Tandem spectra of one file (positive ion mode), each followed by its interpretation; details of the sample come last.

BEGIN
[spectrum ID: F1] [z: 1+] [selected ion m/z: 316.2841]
  x=62.0602 y=1000 (C2H8NO+)
  x=298.2744 y=681 (C18H36NO2+ loss of H2O)
  x=69.0701 y=139 (C5H9+)
  x=55.0546 y=123 (C4H7+)
  x=269.8768 y=71
  x=81.0701 y=71 (C6H9+)
  x=151.9407 y=69
  x=121.1011 y=66 (C9H13+ loss of C9H25NO3)
  x=93.0699 y=61 (C7H9+)
  x=57.0701 y=58 (C4H9+)
  x=86.0195 y=56
  x=83.0854 y=51 (C6H11+)
END
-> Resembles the [M+H]+ spectrum of 3-hydroxyhexadecanoyl glycine (CCCCCCCCCCCCCC(O)CC(=O)NCC(=O)O, m/z 330.2639); the precursor differs by +H2 -O. 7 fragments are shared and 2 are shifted. Formula C18H37NO3, [M+H]+. Treat the relationship as a lead only. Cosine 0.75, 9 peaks. tR 6.4 min.

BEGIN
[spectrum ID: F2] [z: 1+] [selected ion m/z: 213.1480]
  x=139.1117 y=1000 (C9H15O+ loss of C3H6O2)
  x=69.0699 y=774 (C5H9+ loss of C7H12O3)
  x=121.1011 y=713 (C9H13+ loss of C3H8O3)
  x=135.1167 y=517 (C10H15+ loss of C2H6O3)
  x=93.0698 y=320 (C7H9+ loss of C5H12O3)
  x=111.1167 y=302 (C8H15+ loss of C4H6O3)
  x=95.0854 y=297 (C7H11+ loss of C5H10O3)
  x=127.0753 y=270
  x=181.1222 y=268 (C11H17O2+ loss of CH4O)
  x=107.0855 y=206 (C8H11+ loss of C4H10O3)
  x=55.0544 y=190 (C4H7+ loss of C8H14O3)
  x=213.1471 y=173 (precursor)
  x=163.1115 y=149 (C11H15O+ loss of CH6O2)
  x=81.0698 y=127 (C6H9+ loss of C6H12O3)
  x=123.0805 y=100
  x=97.0647 y=99 (C6H9O+ loss of C6H12O2)
  x=119.0338 y=99
  x=85.0647 y=94 (C5H9O+ loss of C7H12O2)
  x=155.1066 y=91
  x=67.0543 y=88 (C5H7+ loss of C7H14O3)
  x=117.0545 y=83
  x=73.0647 y=77
  x=109.1012 y=77 (C8H13+ loss of C4H8O3)
  x=113.0596 y=58
  x=88.0756 y=58
  x=79.0544 y=57 (C6H7+ loss of C6H14O3)
  x=153.1274 y=55 (C10H17O+ loss of C2H4O2)
  x=195.1383 y=54 (C12H19O2+ loss of H2O)
  x=57.0337 y=50 (C3H5O+ loss of C9H16O2)
  x=105.0700 y=48 (C8H9+ loss of C4H12O3)
  x=139.0754 y=44 (C8H11O2+ loss of C4H10O)
  x=101.0232 y=43
  x=137.0961 y=41 (C9H13O+ loss of C3H8O2)
  x=91.0543 y=40 (C7H7+ loss of C5H14O3)
  x=119.0855 y=36 (C9H11+ loss of C3H10O3)
  x=69.0335 y=34 (C4H5O+ loss of C8H16O2)
END
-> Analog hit: 2-[(2R,5S)-5-[(2S)-2-hydroxybutyl]oxolan-2-yl]propanoic acid | CCC(O)CC1CCC(C(C)C(=O)O)O1 | [M+H-H2O]+ | delta +14.0157 | +CH2. (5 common, 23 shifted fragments) Ion formula C12H21O3+. Reads as one more CH2 (methylated form or homolog). The scaffold is a hypothesis. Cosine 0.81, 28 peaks. tR 5.2 min.

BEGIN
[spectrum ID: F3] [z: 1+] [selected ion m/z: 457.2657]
  x=70.0651 y=1000 (C4H8N+)
  x=457.2642 y=273 (precursor)
  x=169.1334 y=228 (C9H17N2O+)
  x=72.0807 y=169 (C4H10N+)
  x=439.1003 y=164
  x=86.0962 y=151 (C5H12N+)
  x=344.1803 y=120 (C15H26N3O6+ loss of C6H11NO)
  x=243.0873 y=96 (C12H11N4O2+)
  x=197.1284 y=84 (C10H17N2O2+)
  x=359.1328 y=71
  x=172.0869 y=67 (C10H10N3+)
  x=211.1443 y=65 (C11H19N2O2+)
  x=216.0770 y=54 (C11H10N3O2+)
  x=81.0334 y=50 (C5H5O+)
  x=247.1278 y=45 (C10H19N2O5+)
  x=310.2118 y=40 (C16H28N3O3+ loss of C5H9NO4)
  x=84.0807 y=39
  x=183.1486 y=39
  x=98.9840 y=37
  x=148.0602 y=32
  x=69.0334 y=31
  x=117.0544 y=27
  x=69.0700 y=24
  x=99.0438 y=24
  x=91.0694 y=23
  x=98.0599 y=22
  x=414.1037 y=20
END
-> C21H37N4O7+; most likely C21H36N4O7 as [M+H]+. No structure assigned. Estimated probability 0.99. tR 3.5 min.
Ranked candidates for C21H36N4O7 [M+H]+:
- CCC(C)C(N)C(=O)N1CCCC1C(=O)NC(C(=O)NC(CCC(=O)O)C(=O)O)C(C)C (in silico): 0.13
- CC(C)CC(N)C(=O)N1CCCC1C(=O)NC(C(=O)NC(CCC(=O)O)C(=O)O)C(C)C (in silico): 0.03
- none of these: 0.84

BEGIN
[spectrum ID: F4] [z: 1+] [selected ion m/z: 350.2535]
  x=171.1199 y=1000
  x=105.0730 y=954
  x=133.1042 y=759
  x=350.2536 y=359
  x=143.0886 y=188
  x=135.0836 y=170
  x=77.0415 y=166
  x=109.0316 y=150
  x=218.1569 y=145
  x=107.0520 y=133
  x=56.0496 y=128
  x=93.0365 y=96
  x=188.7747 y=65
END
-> No annotation. tR 6.5 min.

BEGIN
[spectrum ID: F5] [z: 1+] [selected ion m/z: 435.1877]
  x=70.0651 y=1000 (C4H8N+)
  x=127.0864 y=379 (C6H11N2O+)
  x=155.0811 y=168 (C7H11N2O2+)
  x=270.1086 y=142 (C11H16N3O5+ loss of C9H11NO2)
  x=435.1845 y=80 (precursor)
  x=86.0963 y=55 (C5H12N+)
  x=213.0860 y=49 (C9H13N2O4+)
  x=120.0806 y=42 (C8H10N+)
  x=325.7076 y=33
  x=389.1845 y=32
  x=275.7046 y=31
  x=110.0714 y=27
  x=343.3499 y=26
  x=72.0809 y=26
  x=349.3424 y=25
  x=57.9430 y=22
END
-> C20H27N4O7+; most likely C20H26N4O7 as [M+H]+. No structure assigned. Likely class: Polypeptides. Estimated probability 0.96. tR 3.7 min.
Ranked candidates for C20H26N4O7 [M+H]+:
- NCC(=O)N1CCCC1C(=O)NC(CC(=O)O)C(=O)NC(Cc1ccccc1)C(=O)O (in silico): 0.23
- none of these: 0.77

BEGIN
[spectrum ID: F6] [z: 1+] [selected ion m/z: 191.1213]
  x=61.0108 y=1000 (C2H5S+ loss of C6H14N2O)
  x=174.0945 y=473 (C8H16NOS+ loss of NH3)
  x=78.0371 y=363 (C2H8NS+ loss of C6H11NO)
  x=71.0855 y=223 (C5H11+ loss of C3H8N2OS)
  x=104.0163 y=210 (C3H6NOS+ loss of C5H13N)
  x=191.1208 y=109 (precursor)
END
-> C8H19N2OS+; most likely C8H18N2OS as [M+H]+. No structure assigned. Estimated probability 0.79. tR 4.0 min.

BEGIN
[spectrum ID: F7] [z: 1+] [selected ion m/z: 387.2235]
  x=70.0651 y=1000 (C4H8N+)
  x=72.0808 y=265 (C4H10N+)
  x=387.2231 y=209 (precursor)
  x=86.0961 y=174 (C5H12N+)
  x=171.1129 y=141 (C8H15N2O2+)
  x=169.1337 y=98 (C9H17N2O+)
  x=199.1076 y=86 (C9H15N2O3+ loss of C8H16N2O3)
  x=189.1234 y=82 (C8H17N2O3+ loss of C9H14N2O3)
  x=286.1764 y=74 (C13H24N3O4+ loss of C4H7NO2)
  x=74.0599 y=74 (C3H8NO+)
  x=298.1765 y=69 (C14H24N3O4+ loss of C3H7NO2)
  x=155.0809 y=60 (C7H11N2O2+)
  x=288.2029 y=49
  x=127.0866 y=45 (C6H11N2O+)
  x=129.1016 y=35
  x=197.1286 y=31
  x=112.0869 y=26
  x=84.0805 y=25
  x=345.0596 y=25
  x=56.0497 y=24
  x=142.0966 y=22
  x=84.0444 y=20
END
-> C17H31N4O6+; most likely C17H30N4O6 as [M+H]+. No structure assigned. Estimated probability 0.98. tR 3.3 min.

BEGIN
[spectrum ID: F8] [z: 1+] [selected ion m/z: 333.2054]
  x=315.1947 y=1000 (C20H27O3+ loss of H2O)
  x=121.1011 y=882 (C9H13+)
  x=105.0701 y=156 (C8H9+)
  x=93.0701 y=153 (C7H9+)
  x=107.0860 y=120 (C8H11+)
  x=286.8848 y=116
  x=95.0858 y=98 (C7H11+)
  x=228.8785 y=82
  x=81.0701 y=80 (C6H9+)
  x=79.0545 y=74 (C6H7+)
  x=111.0442 y=73 (C6H7O2+)
  x=121.0651 y=65 (C8H9O+)
  x=203.1283 y=62 (C10H19O4+ loss of C10H10)
  x=231.1390 y=57
  x=95.0493 y=56 (C6H7O+)
  x=167.8860 y=53
  x=177.0915 y=52 (C11H13O2+ loss of C9H16O2)
  x=69.0700 y=51 (C5H9+)
  x=67.0544 y=51 (C5H7+)
  x=137.0603 y=51 (C8H9O2+ loss of C12H20O2)
  x=139.1119 y=49 (C9H15O+ loss of C11H14O3)
  x=135.0807 y=49 (C9H11O+ loss of C11H18O3)
  x=259.1905 y=45
  x=184.7970 y=42
  x=55.0546 y=37
  x=64.9039 y=34
  x=171.1192 y=33
  x=95.0339 y=31
  x=60.0509 y=30
END
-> Composition C20H29O4+; not identified further. Estimated probability 0.99. tR 6.8 min.

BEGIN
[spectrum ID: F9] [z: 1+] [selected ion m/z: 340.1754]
  x=85.0283 y=1000 (C4H5O2+)
  x=340.1748 y=438 (precursor)
  x=105.0699 y=197 (C8H9+)
  x=133.0647 y=162 (C9H9O+)
  x=235.0961 y=91 (C13H15O4+ loss of C4H11NO2)
  x=164.0703 y=71 (C9H10NO2+ loss of C8H16O4)
  x=60.0810 y=64 (C3H10N+)
  x=151.0751 y=53 (C9H11O2+ loss of C8H15NO4)
  x=281.1025 y=43 (C14H17O6+ loss of C3H9N)
  x=161.0594 y=34
  x=57.0336 y=34
  x=144.1020 y=31
  x=119.0492 y=25
  x=79.0541 y=22
END
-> Composition C17H26NO6+; not identified further. Likely class: Fatty Acyls. Estimated probability 1.00. tR 3.7 min.

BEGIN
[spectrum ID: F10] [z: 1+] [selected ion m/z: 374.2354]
  x=374.2352 y=1000 (precursor)
  x=356.2251 y=307 (C19H34NO3S+ loss of H2O)
  x=310.2192 y=206 (C18H32NOS+ loss of CH2O2 + H2O)
  x=81.0698 y=183 (C6H9+)
  x=95.0854 y=182 (C7H11+)
  x=67.0543 y=155 (C5H7+)
  x=97.0105 y=149 (C5H5S+)
  x=55.0545 y=138 (C4H7+)
  x=328.2303 y=136 (C18H34NO2S+ loss of CH2O2)
  x=252.2321 y=135 (C16H30NO+ loss of C3H6O3S)
  x=69.0698 y=115 (C5H9+)
  x=293.1939 y=104 (C18H29OS+ loss of CH7NO3)
  x=87.0263 y=96 (C4H7S+)
  x=83.0854 y=88 (C6H11+)
  x=76.0214 y=86 (C2H6NS+)
  x=109.1015 y=83 (C8H13+)
  x=93.0697 y=81 (C7H9+)
  x=58.9951 y=70 (C2H3S+)
  x=339.2526 y=65
  x=86.9898 y=53 (C3H3OS+)
  x=107.0854 y=53 (C8H11+)
  x=132.0110 y=47 (C4H6NO2S+)
  x=86.0057 y=44 (C3H4NS+)
  x=88.0214 y=43 (C3H6NS+)
  x=101.0423 y=43 (C5H9S+)
  x=56.0497 y=42 (C3H6N+)
  x=135.1161 y=35 (C10H15+)
  x=97.1008 y=35 (C7H13+)
  x=79.0539 y=33 (C6H7+)
  x=121.1012 y=33 (C9H13+)
  x=88.0390 y=30 (C3H6NO2+)
  x=133.1006 y=30 (C10H13+)
  x=91.0622 y=30
  x=116.0525 y=28 (C5H10NS+)
  x=123.1170 y=28 (C9H15+)
  x=74.0058 y=27 (C2H4NS+)
END
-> C19H36NO4S+; most likely C19H35NO4S as [M+H]+. No structure assigned. Likely class: Carboxylic acids and derivatives. Estimated probability 0.91. tR 6.2 min.
Ranked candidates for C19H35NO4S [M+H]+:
- O=C(O)CCCCCCCCCCCCCCC1NC(C(=O)O)CS1 (in silico): 0.14
- O=C(O)CCCCCCCCCCCCC=CCNC(CS)C(=O)O (in silico): 0.04
- CC(CCCCCCCCCCCCC(=O)O)C1NC(C(=O)O)CS1 (in silico): 0.03
- none of these: 0.79

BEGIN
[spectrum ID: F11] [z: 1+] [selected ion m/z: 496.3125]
  x=70.0651 y=1000 (C4H8N+)
  x=496.3133 y=267 (precursor)
  x=229.1542 y=189 (C11H21N2O3+)
  x=183.1491 y=173 (C10H19N2O+)
  x=286.1769 y=156 (C13H24N3O4+)
  x=155.0817 y=151 (C7H11N2O2+)
  x=127.0865 y=146 (C6H11N2O+)
  x=86.0963 y=91 (C5H12N+)
  x=110.0710 y=62 (C5H8N3+)
  x=211.1444 y=52 (C11H19N2O2+)
  x=181.0958 y=34
  x=482.0547 y=33
  x=207.0331 y=29
  x=456.9912 y=28
  x=200.1657 y=27
  x=118.9687 y=26
END
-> C24H42N5O6+; most likely C24H41N5O6 as [M+H]+. No structure assigned. Likely class: Polypeptides. Estimated probability 0.98. tR 4.3 min.

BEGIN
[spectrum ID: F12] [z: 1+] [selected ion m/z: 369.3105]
  x=115.0865 y=1000 (C5H11N2O+)
  x=70.0651 y=872 (C4H8N+)
  x=369.3113 y=256 (precursor)
  x=116.0704 y=214 (C5H10NO2+)
  x=351.3005 y=134 (C21H39N2O2+ loss of H2O)
  x=69.0700 y=57 (C5H9+)
  x=352.2817 y=52
  x=81.0697 y=49 (C6H9+)
  x=55.0544 y=42 (C4H7+)
  x=95.0854 y=38
  x=97.0760 y=32
  x=198.9172 y=30
  x=133.0974 y=28
  x=83.0856 y=28
  x=67.0543 y=26
  x=107.0859 y=25
  x=53.0795 y=22
END
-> C21H41N2O3+; most likely C21H40N2O3 as [M+H]+. No structure assigned. Likely class: Carboxylic acids and derivatives. Estimated probability 0.81. tR 6.5 min.

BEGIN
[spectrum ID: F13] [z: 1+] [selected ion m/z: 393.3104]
  x=70.0651 y=1000 (C4H8N+)
  x=115.0864 y=988 (C5H11N2O+)
  x=393.3112 y=253 (precursor)
  x=116.0709 y=243 (C5H10NO2+)
  x=340.1754 y=76
  x=85.0282 y=68 (C4H5O2+)
  x=67.0544 y=66 (C5H7+)
  x=97.0770 y=63
  x=149.0235 y=61 (C8H5O3+)
  x=206.1066 y=56
END
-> Composition C23H41N2O3+; not identified further. Likely class: Fatty Acyls. Estimated probability 0.99. tR 6.4 min.

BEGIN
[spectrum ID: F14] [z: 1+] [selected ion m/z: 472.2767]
  x=242.1129 y=1000 (C10H16N3O4+)
  x=171.0760 y=893 (C7H11N2O3+)
  x=86.0963 y=812 (C5H12N+)
  x=114.0549 y=737 (C5H8NO2+)
  x=214.1183 y=238 (C9H16N3O3+)
  x=231.1697 y=217 (C11H23N2O3+)
  x=86.0599 y=214 (C4H8NO+)
  x=355.1969 y=157 (C16H27N4O5+ loss of C5H11NO2)
  x=91.0620 y=86
  x=70.0651 y=75 (C4H8N+)
  x=101.0708 y=60 (C4H9N2O+)
  x=72.0807 y=52 (C4H10N+)
  x=118.0863 y=49 (C5H12NO2+)
  x=91.9660 y=43
  x=120.0805 y=40 (C8H10N+)
  x=78.0300 y=39
  x=53.9704 y=33
END
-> C21H38N5O7+; most likely C21H37N5O7 as [M+H]+. No structure assigned. Estimated probability 0.99. tR 4.4 min.

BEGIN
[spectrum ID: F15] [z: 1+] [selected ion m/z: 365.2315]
  x=123.1167 y=1000 (C9H15+)
  x=81.0698 y=402 (C6H9+)
  x=107.0855 y=338 (C8H11+)
  x=109.1011 y=299 (C8H13+)
  x=95.0854 y=273 (C7H11+)
  x=67.0542 y=262 (C5H7+)
  x=105.0699 y=237 (C8H9+)
  x=79.0541 y=219 (C6H7+)
  x=137.0961 y=212 (C9H13O+)
  x=93.0698 y=202 (C7H9+)
  x=95.0491 y=164 (C6H7O+)
  x=59.0493 y=163 (C3H7O+)
  x=119.0855 y=162 (C9H11+)
  x=121.1011 y=160 (C9H13+)
  x=55.0545 y=152 (C4H7+)
  x=139.1118 y=149 (C9H15O+)
  x=111.0439 y=134 (C6H7O2+)
  x=123.0805 y=128 (C8H11O+)
  x=85.0648 y=120 (C5H9O+)
  x=135.0802 y=111 (C9H11O+)
  x=109.0647 y=105 (C7H9O+)
  x=111.0805 y=101 (C7H11O+)
  x=167.1066 y=92 (C10H15O2+ loss of C11H18O3)
  x=69.0697 y=80 (C5H9+)
  x=117.0697 y=62 (C9H9+)
  x=149.0962 y=57 (C10H13O+)
  x=122.0727 y=56
  x=127.1116 y=55 (C8H15O+)
  x=69.0335 y=52 (C4H5O+)
  x=125.0960 y=49 (C8H13O+)
  x=147.0803 y=48 (C10H11O+)
  x=57.0701 y=46 (C4H9+)
  x=145.1013 y=44 (C11H13+)
  x=97.0647 y=43 (C6H9O+)
  x=131.0854 y=43 (C10H11+)
  x=83.0488 y=43 (C5H7O+)
END
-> Composition C21H33O5+; not identified further. Estimated probability 0.99. tR 6.3 min.

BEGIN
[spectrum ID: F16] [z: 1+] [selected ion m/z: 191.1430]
  x=107.0491 y=1000 (C7H7O+ loss of C6H12)
  x=135.0804 y=923 (C9H11O+ loss of C4H8)
  x=149.0960 y=567 (C10H13O+ loss of C3H6)
  x=121.0645 y=368 (C8H9O+ loss of C5H10)
  x=191.1439 y=181 (precursor)
  x=59.0494 y=49 (C3H7O+ loss of C10H12)
  x=170.1156 y=40
  x=91.0689 y=33
END
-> Composition C13H19O+; not identified further. Estimated probability 1.00. tR 6.6 min.

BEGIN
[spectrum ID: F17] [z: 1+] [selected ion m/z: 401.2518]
  x=70.0651 y=1000 (C4H8N+)
  x=86.0963 y=877 (C5H12N+)
  x=401.2501 y=766 (precursor)
  x=127.0866 y=243 (C6H11N2O+)
  x=155.0814 y=234 (C7H11N2O2+)
  x=175.1189 y=156 (C6H15N4O2+)
  x=116.0702 y=108 (C5H10NO2+)
  x=72.0809 y=90 (C4H10N+)
  x=60.0559 y=81
  x=158.0926 y=74 (C6H12N3O2+)
  x=156.1131 y=71 (C7H14N3O+)
  x=247.1112 y=66
  x=84.0808 y=65 (C5H10N+)
  x=129.1021 y=54 (C6H13N2O+)
  x=115.0867 y=52 (C5H11N2O+)
  x=183.1493 y=49 (C10H19N2O+)
  x=112.0870 y=39
  x=271.1761 y=36
  x=130.0973 y=35
  x=252.1347 y=32
  x=74.0599 y=29
  x=86.0600 y=28
  x=120.0801 y=27
  x=300.1912 y=25
  x=312.1902 y=25
  x=110.0707 y=23
  x=203.1388 y=21
  x=311.7766 y=20
END
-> Best ion formula, uncertain: C17H33N6O5+. Estimated probability 0.57. tR 3.3 min.

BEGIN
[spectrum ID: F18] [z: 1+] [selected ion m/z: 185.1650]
  x=86.0963 y=1000 (C5H12N+ loss of C5H9NO)
  x=72.0807 y=697 (C4H10N+ loss of C6H11NO)
  x=117.9796 y=339
  x=116.9718 y=330
  x=185.1646 y=275 (precursor)
  x=114.9562 y=95
  x=132.9667 y=95
  x=161.9693 y=77
  x=115.9639 y=64
  x=58.9428 y=36
  x=133.9745 y=35
  x=75.9452 y=24
  x=139.9877 y=23
  x=57.9350 y=20
END
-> Composition C10H21N2O+; not identified further. Likely class: Carboxylic acids and derivatives. Estimated probability 0.92. tR 3.7 min.

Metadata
Species: Mus musculus
MS platform: Q Exactive
Extract: 70% methanol
Material: liver
Genotype: wild type
Study: BAAT knockout mouse metabolome
